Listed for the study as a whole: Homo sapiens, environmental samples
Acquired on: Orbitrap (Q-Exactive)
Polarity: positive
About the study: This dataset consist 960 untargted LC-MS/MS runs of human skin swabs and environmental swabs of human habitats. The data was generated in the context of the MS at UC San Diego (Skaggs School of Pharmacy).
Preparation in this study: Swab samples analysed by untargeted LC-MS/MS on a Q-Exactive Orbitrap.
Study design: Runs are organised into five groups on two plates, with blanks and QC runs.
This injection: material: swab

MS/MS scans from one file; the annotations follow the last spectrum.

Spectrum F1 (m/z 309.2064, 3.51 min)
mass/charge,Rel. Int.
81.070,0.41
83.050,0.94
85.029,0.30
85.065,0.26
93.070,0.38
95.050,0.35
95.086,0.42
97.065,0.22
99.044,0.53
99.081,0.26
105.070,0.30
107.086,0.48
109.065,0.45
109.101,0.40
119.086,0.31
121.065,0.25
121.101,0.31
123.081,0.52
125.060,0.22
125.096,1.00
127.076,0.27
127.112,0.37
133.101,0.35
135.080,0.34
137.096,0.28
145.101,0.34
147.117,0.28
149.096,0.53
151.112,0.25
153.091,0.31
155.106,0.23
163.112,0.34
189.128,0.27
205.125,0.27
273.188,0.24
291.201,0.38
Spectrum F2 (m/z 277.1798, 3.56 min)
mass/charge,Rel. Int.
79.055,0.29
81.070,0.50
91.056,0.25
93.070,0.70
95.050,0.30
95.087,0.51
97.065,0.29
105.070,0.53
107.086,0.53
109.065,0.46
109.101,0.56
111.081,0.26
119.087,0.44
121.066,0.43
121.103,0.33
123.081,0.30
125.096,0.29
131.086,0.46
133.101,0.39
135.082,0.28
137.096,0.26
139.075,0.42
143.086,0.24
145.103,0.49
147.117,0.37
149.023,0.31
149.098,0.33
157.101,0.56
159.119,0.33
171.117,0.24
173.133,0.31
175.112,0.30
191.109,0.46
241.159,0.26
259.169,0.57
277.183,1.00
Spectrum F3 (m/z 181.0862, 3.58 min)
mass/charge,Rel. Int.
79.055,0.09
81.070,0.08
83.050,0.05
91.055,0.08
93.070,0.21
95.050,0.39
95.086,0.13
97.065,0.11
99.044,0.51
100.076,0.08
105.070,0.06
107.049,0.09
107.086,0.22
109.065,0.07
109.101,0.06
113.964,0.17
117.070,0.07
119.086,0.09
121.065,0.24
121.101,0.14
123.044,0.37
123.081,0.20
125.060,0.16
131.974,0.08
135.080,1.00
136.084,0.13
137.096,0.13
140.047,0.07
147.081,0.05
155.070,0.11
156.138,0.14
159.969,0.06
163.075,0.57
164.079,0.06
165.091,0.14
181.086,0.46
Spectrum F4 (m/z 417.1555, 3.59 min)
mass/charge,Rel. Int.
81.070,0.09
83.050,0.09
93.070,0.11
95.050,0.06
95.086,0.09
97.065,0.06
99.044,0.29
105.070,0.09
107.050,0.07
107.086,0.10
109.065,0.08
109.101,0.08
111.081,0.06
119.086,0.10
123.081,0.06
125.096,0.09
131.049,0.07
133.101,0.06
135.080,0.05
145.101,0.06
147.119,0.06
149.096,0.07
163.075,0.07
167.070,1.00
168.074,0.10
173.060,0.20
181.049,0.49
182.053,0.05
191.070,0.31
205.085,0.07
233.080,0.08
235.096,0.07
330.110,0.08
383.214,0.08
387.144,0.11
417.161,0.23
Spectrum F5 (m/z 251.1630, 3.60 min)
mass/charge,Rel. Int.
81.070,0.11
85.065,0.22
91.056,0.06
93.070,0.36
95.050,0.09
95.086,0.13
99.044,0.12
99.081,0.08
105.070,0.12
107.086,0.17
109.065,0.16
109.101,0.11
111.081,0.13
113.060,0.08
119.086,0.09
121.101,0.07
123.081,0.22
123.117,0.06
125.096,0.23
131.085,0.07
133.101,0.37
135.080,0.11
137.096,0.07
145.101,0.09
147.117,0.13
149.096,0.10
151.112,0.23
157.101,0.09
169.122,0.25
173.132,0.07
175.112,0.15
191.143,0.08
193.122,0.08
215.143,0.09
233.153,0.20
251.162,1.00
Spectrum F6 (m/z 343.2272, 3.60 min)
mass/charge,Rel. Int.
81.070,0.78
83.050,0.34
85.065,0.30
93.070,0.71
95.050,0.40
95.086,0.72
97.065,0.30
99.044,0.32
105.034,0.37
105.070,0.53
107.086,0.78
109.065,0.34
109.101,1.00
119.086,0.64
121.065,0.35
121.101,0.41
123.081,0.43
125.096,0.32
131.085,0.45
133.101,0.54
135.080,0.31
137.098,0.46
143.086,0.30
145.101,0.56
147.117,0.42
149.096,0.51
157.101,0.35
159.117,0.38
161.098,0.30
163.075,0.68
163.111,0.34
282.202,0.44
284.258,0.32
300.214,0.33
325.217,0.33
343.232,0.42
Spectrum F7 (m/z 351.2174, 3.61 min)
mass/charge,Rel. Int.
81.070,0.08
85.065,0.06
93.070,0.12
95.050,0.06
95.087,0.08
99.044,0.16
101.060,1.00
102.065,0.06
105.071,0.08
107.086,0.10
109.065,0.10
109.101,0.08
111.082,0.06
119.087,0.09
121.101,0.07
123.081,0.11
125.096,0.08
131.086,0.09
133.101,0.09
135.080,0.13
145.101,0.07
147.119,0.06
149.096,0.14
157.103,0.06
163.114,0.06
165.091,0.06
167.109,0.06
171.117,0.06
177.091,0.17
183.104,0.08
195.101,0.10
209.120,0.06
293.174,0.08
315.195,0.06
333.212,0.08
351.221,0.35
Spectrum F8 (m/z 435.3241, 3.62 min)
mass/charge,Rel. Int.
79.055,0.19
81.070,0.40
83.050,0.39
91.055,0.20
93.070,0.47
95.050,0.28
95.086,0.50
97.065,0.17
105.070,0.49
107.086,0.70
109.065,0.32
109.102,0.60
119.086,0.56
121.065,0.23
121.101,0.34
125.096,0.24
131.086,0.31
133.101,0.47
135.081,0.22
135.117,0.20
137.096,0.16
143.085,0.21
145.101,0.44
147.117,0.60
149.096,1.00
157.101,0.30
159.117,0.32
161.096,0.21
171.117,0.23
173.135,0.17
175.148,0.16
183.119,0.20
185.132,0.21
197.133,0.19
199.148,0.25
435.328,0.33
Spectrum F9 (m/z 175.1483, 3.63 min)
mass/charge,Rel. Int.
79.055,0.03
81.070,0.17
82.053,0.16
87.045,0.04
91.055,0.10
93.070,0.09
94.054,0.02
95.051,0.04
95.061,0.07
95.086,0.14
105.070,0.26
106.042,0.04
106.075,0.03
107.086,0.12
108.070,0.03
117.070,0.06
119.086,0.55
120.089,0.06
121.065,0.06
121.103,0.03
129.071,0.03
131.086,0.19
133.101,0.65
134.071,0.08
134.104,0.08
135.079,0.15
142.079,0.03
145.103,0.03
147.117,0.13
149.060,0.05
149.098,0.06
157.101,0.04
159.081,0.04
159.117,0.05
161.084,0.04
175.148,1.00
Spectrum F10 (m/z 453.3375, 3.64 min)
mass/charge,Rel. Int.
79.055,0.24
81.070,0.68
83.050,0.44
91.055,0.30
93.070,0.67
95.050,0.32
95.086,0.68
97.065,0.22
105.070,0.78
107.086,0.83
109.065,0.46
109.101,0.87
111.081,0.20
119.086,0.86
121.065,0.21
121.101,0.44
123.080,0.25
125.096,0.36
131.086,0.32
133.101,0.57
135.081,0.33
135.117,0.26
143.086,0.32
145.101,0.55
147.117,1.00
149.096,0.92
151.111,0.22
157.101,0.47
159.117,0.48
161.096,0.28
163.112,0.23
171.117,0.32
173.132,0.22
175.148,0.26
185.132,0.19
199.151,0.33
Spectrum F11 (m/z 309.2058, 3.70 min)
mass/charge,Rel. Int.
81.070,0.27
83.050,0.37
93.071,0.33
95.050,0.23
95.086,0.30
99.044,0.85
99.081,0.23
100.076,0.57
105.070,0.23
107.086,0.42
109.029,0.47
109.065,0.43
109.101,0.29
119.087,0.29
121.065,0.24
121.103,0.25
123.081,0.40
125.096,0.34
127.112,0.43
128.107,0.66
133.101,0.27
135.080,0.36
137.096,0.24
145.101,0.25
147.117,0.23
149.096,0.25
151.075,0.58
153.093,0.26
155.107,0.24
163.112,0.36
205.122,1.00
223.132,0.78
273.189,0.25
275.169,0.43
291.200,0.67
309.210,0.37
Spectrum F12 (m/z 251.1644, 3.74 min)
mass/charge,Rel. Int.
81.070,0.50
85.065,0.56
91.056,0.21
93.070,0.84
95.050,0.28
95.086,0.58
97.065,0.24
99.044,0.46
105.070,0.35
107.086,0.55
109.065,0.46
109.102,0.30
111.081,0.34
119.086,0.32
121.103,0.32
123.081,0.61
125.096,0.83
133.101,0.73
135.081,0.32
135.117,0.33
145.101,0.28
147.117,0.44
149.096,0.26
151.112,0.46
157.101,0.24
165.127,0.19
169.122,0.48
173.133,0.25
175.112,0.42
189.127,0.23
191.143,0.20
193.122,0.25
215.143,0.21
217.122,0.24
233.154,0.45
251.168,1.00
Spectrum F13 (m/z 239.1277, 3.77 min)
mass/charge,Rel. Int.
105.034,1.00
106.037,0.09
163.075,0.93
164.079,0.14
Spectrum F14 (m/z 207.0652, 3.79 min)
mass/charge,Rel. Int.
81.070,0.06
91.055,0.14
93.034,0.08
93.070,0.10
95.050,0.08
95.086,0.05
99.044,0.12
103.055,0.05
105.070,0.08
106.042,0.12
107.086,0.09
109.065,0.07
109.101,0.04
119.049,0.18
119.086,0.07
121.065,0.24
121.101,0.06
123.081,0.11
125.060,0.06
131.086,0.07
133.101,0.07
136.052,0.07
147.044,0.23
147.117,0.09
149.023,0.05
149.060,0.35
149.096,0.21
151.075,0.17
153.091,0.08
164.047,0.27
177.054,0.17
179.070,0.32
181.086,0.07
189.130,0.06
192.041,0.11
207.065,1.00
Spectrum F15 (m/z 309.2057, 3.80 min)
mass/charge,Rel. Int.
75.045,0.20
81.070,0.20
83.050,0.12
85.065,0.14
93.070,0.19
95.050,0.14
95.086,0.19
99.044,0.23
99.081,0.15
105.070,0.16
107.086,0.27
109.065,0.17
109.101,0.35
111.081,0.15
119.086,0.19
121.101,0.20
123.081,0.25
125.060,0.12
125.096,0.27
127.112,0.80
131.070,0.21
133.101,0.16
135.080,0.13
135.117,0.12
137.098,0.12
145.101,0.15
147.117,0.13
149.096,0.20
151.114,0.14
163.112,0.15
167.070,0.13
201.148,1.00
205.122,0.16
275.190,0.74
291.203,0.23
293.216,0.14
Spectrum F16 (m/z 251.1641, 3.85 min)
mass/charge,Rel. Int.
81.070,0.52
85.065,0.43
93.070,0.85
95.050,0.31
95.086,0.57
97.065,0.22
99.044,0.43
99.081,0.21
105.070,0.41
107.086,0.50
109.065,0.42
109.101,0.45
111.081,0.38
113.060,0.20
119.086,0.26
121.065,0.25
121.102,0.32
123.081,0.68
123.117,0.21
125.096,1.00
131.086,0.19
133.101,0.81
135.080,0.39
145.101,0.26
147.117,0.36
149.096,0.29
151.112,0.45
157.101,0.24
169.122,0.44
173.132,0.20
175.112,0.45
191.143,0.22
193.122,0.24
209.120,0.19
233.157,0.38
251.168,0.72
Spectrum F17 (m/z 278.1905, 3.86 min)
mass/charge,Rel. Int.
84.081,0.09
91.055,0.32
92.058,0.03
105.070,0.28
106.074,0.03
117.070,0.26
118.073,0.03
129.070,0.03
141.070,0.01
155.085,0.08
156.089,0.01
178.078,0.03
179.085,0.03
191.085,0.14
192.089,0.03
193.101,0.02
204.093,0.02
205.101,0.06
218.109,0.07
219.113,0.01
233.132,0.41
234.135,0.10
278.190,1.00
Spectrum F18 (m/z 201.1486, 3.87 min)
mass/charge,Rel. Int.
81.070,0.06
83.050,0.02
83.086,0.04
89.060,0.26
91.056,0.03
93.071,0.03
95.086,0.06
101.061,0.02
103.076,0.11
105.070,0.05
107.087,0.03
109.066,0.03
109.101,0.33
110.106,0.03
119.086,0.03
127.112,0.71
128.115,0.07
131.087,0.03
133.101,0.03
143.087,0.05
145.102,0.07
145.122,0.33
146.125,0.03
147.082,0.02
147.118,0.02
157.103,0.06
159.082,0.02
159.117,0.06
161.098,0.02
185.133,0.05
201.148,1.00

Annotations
F1 (309.2064): The ion is C18H29O4+. (p = 1.00).
Fragment ions: 81.070 C6H9+; 83.050 C5H7O+; 85.029 C4H5O2+; 85.065 C5H9O+; 93.070 C7H9+; 95.050 C6H7O+; 95.086 C7H11+; 97.065 C6H9O+; 99.044 C5H7O2+; 99.081 C6H11O+; 105.070 C8H9+; 107.086 C8H11+; 109.065 C7H9O+; 109.101 C8H13+; 119.086 C9H11+; 121.065 C8H9O+; 121.101 C9H13+; 125.060 C7H9O2+; 125.096 C8H13O+; 127.076 C7H11O2+; 127.112 C8H15O+; 133.101 C10H13+; 137.096 C9H13O+; 145.101 C11H13+; 147.117 C11H15+; 149.096 C10H13O+; 151.112 C10H15O+; 153.091 C9H13O2+; 155.106 C9H15O2+; 163.112 C11H15O+; 189.128 C13H17O+
F2 (277.1798): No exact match. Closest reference: Medrysone, CC(=O)C1CCC2C3CC(C)C4=CC(=O)CCC4(C)C3C(O)CC12C ([M+H]+ 345.2424), shifted by -68.0626 (-C5H8). (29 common, 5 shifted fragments) Likely C17H24O3, observed as [M+H]+. Treat the relationship as a lead only.
Fragment ions: 79.055 C6H7+; 81.070 C6H9+; 93.070 C7H9+; 97.065 C6H9O+; 105.070 C8H9+; 107.086 C8H11+; 109.065 C7H9O+; 109.101 C8H13+; 131.086 C10H11+; 133.101 C10H13+; 137.096 C9H13O+; 143.086 C11H11+; 147.117 C11H15+; 157.101 C12H13+; 171.117 C13H15+; 173.133 C13H17+; 175.112 C12H15O+; 241.159 C17H21O+; 259.169 C17H23O2+; 277.183 C17H25O3+ (precursor)
F3 (181.0862): The ion is C10H13O3+. (p = 1.00).
Fragment ions: 79.055 C6H7+; 81.070 C6H9+; 83.050 C5H7O+; 91.055 C7H7+; 93.070 C7H9+; 95.050 C6H7O+; 95.086 C7H11+; 97.065 C6H9O+; 99.044 C5H7O2+; 105.070 C8H9+; 107.049 C7H7O+; 107.086 C8H11+; 109.065 C7H9O+; 109.101 C8H13+; 117.070 C9H9+; 119.086 C9H11+; 121.065 C8H9O+; 123.044 C7H7O2+; 125.060 C7H9O2+; 137.096 C9H13O+; 155.070 C8H11O3+; 163.075 C10H11O2+; 181.086 C10H13O3+ (precursor)
F4 (417.1555): The ion is C22H25O8+.
Fragment ions: 81.070 C6H9+; 83.050 C5H7O+; 93.070 C7H9+; 95.050 C6H7O+; 95.086 C7H11+; 97.065 C6H9O+; 99.044 C5H7O2+; 105.070 C8H9+; 107.050 C7H7O+; 107.086 C8H11+; 109.065 C7H9O+; 109.101 C8H13+; 111.081 C7H11O+; 119.086 C9H11+; 125.096 C8H13O+; 131.049 C9H7O+; 133.101 C10H13+; 145.101 C11H13+; 149.096 C10H13O+; 163.075 C10H11O2+; 167.070 C9H11O3+; 173.060 C11H9O2+; 181.049 C9H9O4+; 191.070 C11H11O3+; 205.085 C12H13O3+; 233.080 C13H13O4+; 235.096 C13H15O4+; 387.144 C21H23O7+
F5 (251.1630): No confident match or formula.
F6 (343.2272): Ion formula probably C22H31O3+.
Fragment ions: 81.070 C6H9+; 83.050 C5H7O+; 85.065 C5H9O+; 93.070 C7H9+; 95.050 C6H7O+; 95.086 C7H11+; 97.065 C6H9O+; 99.044 C5H7O2+; 105.034 C7H5O+; 105.070 C8H9+; 107.086 C8H11+; 109.065 C7H9O+; 109.101 C8H13+; 119.086 C9H11+; 121.065 C8H9O+; 121.101 C9H13+; 125.096 C8H13O+; 131.085 C10H11+; 133.101 C10H13+; 143.086 C11H11+; 145.101 C11H13+; 147.117 C11H15+; 149.096 C10H13O+; 157.101 C12H13+; 159.117 C12H15+; 163.075 C10H11O2+; 163.111 C11H15O+; 325.217 C22H29O2+
F7 (351.2174): The ion is C20H31O5+.
Fragment ions: 81.070 C6H9+; 85.065 C5H9O+; 93.070 C7H9+; 95.050 C6H7O+; 99.044 C5H7O2+; 101.060 C5H9O2+; 107.086 C8H11+; 109.065 C7H9O+; 109.101 C8H13+; 121.101 C9H13+; 125.096 C8H13O+; 131.086 C10H11+; 133.101 C10H13+; 145.101 C11H13+; 149.096 C10H13O+; 165.091 C10H13O2+; 171.117 C13H15+; 177.091 C11H13O2+; 195.101 C11H15O3+; 293.174 C17H25O4+; 315.195 C20H27O3+; 351.221 C20H31O5+ (precursor)
F8 (435.3241): The ion is C30H43O2+. Class: Prenol lipids. (p = 0.98).
Fragment ions: 79.055 C6H7+; 81.070 C6H9+; 83.050 C5H7O+; 91.055 C7H7+; 93.070 C7H9+; 95.050 C6H7O+; 95.086 C7H11+; 97.065 C6H9O+; 105.070 C8H9+; 107.086 C8H11+; 109.065 C7H9O+; 109.102 C8H13+; 119.086 C9H11+; 121.065 C8H9O+; 121.101 C9H13+; 125.096 C8H13O+; 131.086 C10H11+; 133.101 C10H13+; 135.117 C10H15+; 137.096 C9H13O+; 143.085 C11H11+; 145.101 C11H13+; 147.117 C11H15+; 149.096 C10H13O+; 157.101 C12H13+; 159.117 C12H15+; 161.096 C11H13O+; 171.117 C13H15+; 175.148 C13H19+; 185.132 C14H17+; 197.133 C15H17+; 199.148 C15H19+; 435.328 C30H43O2+ (precursor)
F9 (175.1483): The ion is C13H19+.
Fragment ions: 81.070 C6H9+; 91.055 C7H7+; 93.070 C7H9+; 95.086 C7H11+; 105.070 C8H9+; 107.086 C8H11+; 117.070 C9H9+; 119.086 C9H11+; 131.086 C10H11+; 133.101 C10H13+; 147.117 C11H15+; 159.117 C12H15+; 175.148 C13H19+ (precursor)
F10 (453.3375): The ion is C30H45O3+. Class: Prenol lipids.
Fragment ions: 79.055 C6H7+; 81.070 C6H9+; 83.050 C5H7O+; 91.055 C7H7+; 93.070 C7H9+; 95.050 C6H7O+; 95.086 C7H11+; 97.065 C6H9O+; 105.070 C8H9+; 107.086 C8H11+; 109.065 C7H9O+; 109.101 C8H13+; 111.081 C7H11O+; 119.086 C9H11+; 121.065 C8H9O+; 121.101 C9H13+; 125.096 C8H13O+; 131.086 C10H11+; 133.101 C10H13+; 135.117 C10H15+; 143.086 C11H11+; 145.101 C11H13+; 147.117 C11H15+; 149.096 C10H13O+; 151.111 C10H15O+; 157.101 C12H13+; 159.117 C12H15+; 161.096 C11H13O+; 163.112 C11H15O+; 171.117 C13H15+; 173.132 C13H17+; 175.148 C13H19+; 185.132 C14H17+
F11 (309.2058): The ion is C18H29O4+. (p = 0.99).
Fragment ions: 81.070 C6H9+; 83.050 C5H7O+; 95.050 C6H7O+; 95.086 C7H11+; 99.044 C5H7O2+; 99.081 C6H11O+; 105.070 C8H9+; 107.086 C8H11+; 109.029 C6H5O2+; 109.065 C7H9O+; 109.101 C8H13+; 121.065 C8H9O+; 125.096 C8H13O+; 127.112 C8H15O+; 133.101 C10H13+; 137.096 C9H13O+; 145.101 C11H13+; 147.117 C11H15+; 149.096 C10H13O+; 151.075 C9H11O2+; 155.107 C9H15O2+; 163.112 C11H15O+; 205.122 C13H17O2+; 223.132 C13H19O3+; 309.210 C18H29O4+ (precursor)
F12 (251.1644): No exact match. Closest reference: 5-hydroxyculmorin, CC1(C)C(O)CCC2(C)C3C(O)CC2(C)C(O)C31 ([M+H-H2O]+ 237.1849), shifted by +13.9793 (+O -H2). (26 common, 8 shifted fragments) Ion formula C15H23O3+. The scaffold is a hypothesis.
Fragment ions: 81.070 C6H9+; 85.065 C5H9O+; 93.070 C7H9+; 95.050 C6H7O+; 95.086 C7H11+; 97.065 C6H9O+; 99.044 C5H7O2+; 105.070 C8H9+; 107.086 C8H11+; 109.065 C7H9O+; 109.102 C8H13+; 111.081 C7H11O+; 119.086 C9H11+; 125.096 C8H13O+; 133.101 C10H13+; 135.117 C10H15+; 145.101 C11H13+; 147.117 C11H15+; 149.096 C10H13O+; 151.112 C10H15O+; 173.133 C13H17+; 175.112 C12H15O+; 189.127 C13H17O+; 191.143 C13H19O+; 215.143 C15H19O+; 233.154 C15H21O2+
F13 (239.1277): C13H19O4+; most likely C13H18O4 as [M+H]+. No structure assigned. Class: Benzene and substituted derivatives.
Fragment ions: 105.034 C7H5O+; 163.075 C10H11O2+
F14 (207.0652): The ion is C11H11O4+. (p = 1.00).
Fragment ions: 91.055 C7H7+; 93.034 C6H5O+; 93.070 C7H9+; 95.050 C6H7O+; 99.044 C5H7O2+; 103.055 C8H7+; 105.070 C8H9+; 106.042 C7H6O+•; 107.086 C8H11+; 109.065 C7H9O+; 119.049 C8H7O+; 119.086 C9H11+; 121.065 C8H9O+; 125.060 C7H9O2+; 136.052 C8H8O2+•; 147.044 C9H7O2+; 149.023 C8H5O3+; 149.060 C9H9O2+; 151.075 C9H11O2+; 164.047 C9H8O3+•; 177.054 C10H9O3+; 179.070 C10H11O3+; 192.041 C10H8O4+•; 207.065 C11H11O4+ (precursor)
F15 (309.2057): The ion is C18H29O4+. (p = 0.93).
Fragment ions: 75.045 C3H7O2+; 81.070 C6H9+; 83.050 C5H7O+; 85.065 C5H9O+; 93.070 C7H9+; 95.050 C6H7O+; 95.086 C7H11+; 99.044 C5H7O2+; 99.081 C6H11O+; 105.070 C8H9+; 107.086 C8H11+; 109.065 C7H9O+; 109.101 C8H13+; 111.081 C7H11O+; 119.086 C9H11+; 121.101 C9H13+; 125.060 C7H9O2+; 125.096 C8H13O+; 127.112 C8H15O+; 131.070 C6H11O3+; 133.101 C10H13+; 135.117 C10H15+; 145.101 C11H13+; 147.117 C11H15+; 149.096 C10H13O+; 163.112 C11H15O+; 167.070 C9H11O3+; 201.148 C11H21O3+; 205.122 C13H17O2+
F16 (251.1641): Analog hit: 5-hydroxyculmorin | CC1(C)C(O)CCC2(C)C3C(O)CC2(C)C(O)C31 | [M+H-2H2O]+ | delta +31.9898 | +O2. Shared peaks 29, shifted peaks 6. Ion formula C15H23O3+. The formula is firmer than the structure.
Fragment ions: 81.070 C6H9+; 85.065 C5H9O+; 93.070 C7H9+; 95.086 C7H11+; 97.065 C6H9O+; 99.044 C5H7O2+; 99.081 C6H11O+; 105.070 C8H9+; 107.086 C8H11+; 109.065 C7H9O+; 109.101 C8H13+; 111.081 C7H11O+; 113.060 C6H9O2+; 119.086 C9H11+; 121.065 C8H9O+; 121.102 C9H13+; 123.117 C9H15+; 125.096 C8H13O+; 131.086 C10H11+; 133.101 C10H13+; 145.101 C11H13+; 147.117 C11H15+; 149.096 C10H13O+; 169.122 C10H17O2+; 173.132 C13H17+; 193.122 C12H17O2+
F17 (278.1905): C20H23N, seen as [M+H]+. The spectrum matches Amitriptyline, CN(C)CCC=C1c2ccccc2CCc2ccccc21 (MSI level 2). Belongs to Benzenoids / Dibenzocycloheptenes.
Fragment ions: 84.081 C5H10N+; 91.055 C7H7+ benzyl/tropylium; 105.070 C8H9+; 117.070 C9H9+; 129.070 C10H9+; 141.070 C11H9+; 155.085 C12H11+; 179.085 C14H11+; 191.085 C15H11+; 193.101 C15H13+; 205.101 C16H13+ (*C=C1c2ccccc2CCc2ccccc21); 218.109 C17H14+•; 233.132 C18H17+; 278.190 C20H24N+ (precursor)
F18 (201.1486): The ion is C11H21O3+. (p = 1.00).
Fragment ions: 81.070 C6H9+; 83.086 C6H11+; 95.086 C7H11+; 103.076 C5H11O2+; 105.070 C8H9+; 109.101 C8H13+; 119.086 C9H11+; 127.112 C8H15O+; 133.101 C10H13+; 145.122 C8H17O2+; 201.148 C11H21O3+ (precursor)
